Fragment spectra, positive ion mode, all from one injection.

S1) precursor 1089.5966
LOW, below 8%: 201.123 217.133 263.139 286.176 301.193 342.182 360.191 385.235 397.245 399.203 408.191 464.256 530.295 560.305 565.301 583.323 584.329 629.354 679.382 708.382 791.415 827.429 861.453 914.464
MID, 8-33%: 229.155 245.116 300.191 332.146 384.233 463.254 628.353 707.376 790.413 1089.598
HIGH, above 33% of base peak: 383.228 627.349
Likely formula C55H80N10O13 ([M+H]+, ion C55H81N10O13+). Class: Polypeptides. Estimated probability 0.91. Retention time: 315 s.
Assigned peaks: 201.123: C9H17N2O3+ | 217.133: C13H17N2O+ | 229.155: C11H21N2O3+ | 300.191: C14H26N3O4+ | 1089.598: precursor
Structure candidates for C55H80N10O13 [M+H]+, most likely first: CCC(C)C(NC(=O)C1CCCN1C(=O)CNC(=O)C1CCCN1C(=O)C(Cc1ccccc1)NC(=O)C1CCCN1C(=O)C(Cc1ccc(O)cc1)NC(=O)C(NC(=O)C(CC(C)C)NC(=O)C(N)CO)C(C)C)C(=O)O: 0.50 | none of these: 0.50

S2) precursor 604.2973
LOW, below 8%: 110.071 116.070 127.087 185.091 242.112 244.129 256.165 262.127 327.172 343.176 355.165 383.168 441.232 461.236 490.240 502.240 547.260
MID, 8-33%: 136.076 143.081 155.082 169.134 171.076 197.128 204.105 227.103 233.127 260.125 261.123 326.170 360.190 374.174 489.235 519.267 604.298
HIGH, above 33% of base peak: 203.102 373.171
Likely formula C29H41N5O9 ([M+H]+, ion C29H42N5O9+). Estimated probability 0.98. Retention time: 248 s.
Assigned peaks: 116.070: C5H10NO2+ | 127.087: C6H11N2O+ | 136.076: C8H10NO+ | 143.081: C6H11N2O2+ | 155.082: C7H11N2O2+ | 169.134: C9H17N2O+ | 171.076: C7H11N2O3+ | 185.091: C8H13N2O3+ | 197.128: C10H17N2O2+ | 203.102: C8H15N2O4+ | 227.103: C10H15N2O4+ | 242.112: C10H16N3O4+ | 244.129: C10H18N3O4+ | 256.165: C12H22N3O3+ | 260.125: C10H18N3O5+ | 261.123: C14H17N2O3+ | 326.170: C15H24N3O5+ | 355.165: C20H23N2O4+ | 373.171: C15H25N4O7+ | 489.235: C24H33N4O7+ | 604.298: precursor
Structure candidates for C29H41N5O9 [M+H]+, most likely first: beta-casochemotide-1, CC(C)C(NC(=O)C1CCCN1C(=O)C(N)Cc1ccc(O)cc1)C(=O)NC(CCC(=O)O)C(=O)N1CCCC1C(=O)O: 0.43 | none of these: 0.57

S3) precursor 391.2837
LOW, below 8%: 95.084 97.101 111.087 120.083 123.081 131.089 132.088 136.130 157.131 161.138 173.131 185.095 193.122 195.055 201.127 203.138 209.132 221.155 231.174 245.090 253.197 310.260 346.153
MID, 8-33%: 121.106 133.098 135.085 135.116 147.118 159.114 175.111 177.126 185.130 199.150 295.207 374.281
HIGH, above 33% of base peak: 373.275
Composition C24H39O4+; not identified further. Estimated probability 1.00. Retention time: 461 s.
Assigned peaks: 97.101: C7H13+ | 123.081: C8H11O+ | 135.116: C10H15+ | 147.118: C11H15+ | 193.122: C12H17O2+ | 201.127: C14H17O+ | 209.132: C16H17+ | 221.155: C14H21O2+ | 231.174: C16H23O+ | 295.207: C21H27O+ | 373.275: C24H37O3+
Structure candidates for C24H38O4 [M+H]+, most likely first: 3a,7k-chenodeoxy-cholic-acid, CC(CCC(=O)O)C1CCC2C3C(=O)CC4CC(O)CCC4(C)C3CCC12C: 0.06 | CC1=CC2CC(C)=C(CCC3(C)CCC(C(C)C(=O)O)OO3)C(C)(C)C2CC1: 0.04 | 12-Ketolithocholic acid, CC(CCC(=O)O)C1CCC2C3CCC4CC(O)CCC4(C)C3CC(=O)C12C: 0.03 | none of these: 0.87

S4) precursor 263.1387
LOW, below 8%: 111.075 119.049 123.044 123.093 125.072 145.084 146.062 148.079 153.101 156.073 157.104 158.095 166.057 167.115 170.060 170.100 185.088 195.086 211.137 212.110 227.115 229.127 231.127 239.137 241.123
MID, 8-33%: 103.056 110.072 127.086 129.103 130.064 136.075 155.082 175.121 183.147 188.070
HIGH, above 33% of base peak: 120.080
Composition C14H19N2O3+; not identified further. Class: Carboxylic acids and derivatives. May be an in-source fragment. Estimated probability 0.93. Retention time: 230 s.
Assigned peaks: 119.049: C8H7O+ | 120.080: C8H10N+ | 123.044: C7H7O2+ | 127.086: C6H11N2O+ | 129.103: C6H13N2O+ | 130.064: C9H8N+ | 136.075: C8H10NO+ | 155.082: C7H11N2O2+ | 170.060: C11H8NO+ | 188.070: C11H10NO2+

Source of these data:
Sample origin: Staphylococcus aureus
MS platform: maXis
Medium: BHI with XAD16
Strain: JE2
Method: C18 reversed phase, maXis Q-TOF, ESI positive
Setting: anaerobic
Material: culture XAD16 extract
Treatment: monoculture
Extract: methanol-water (4:1)
Dataset: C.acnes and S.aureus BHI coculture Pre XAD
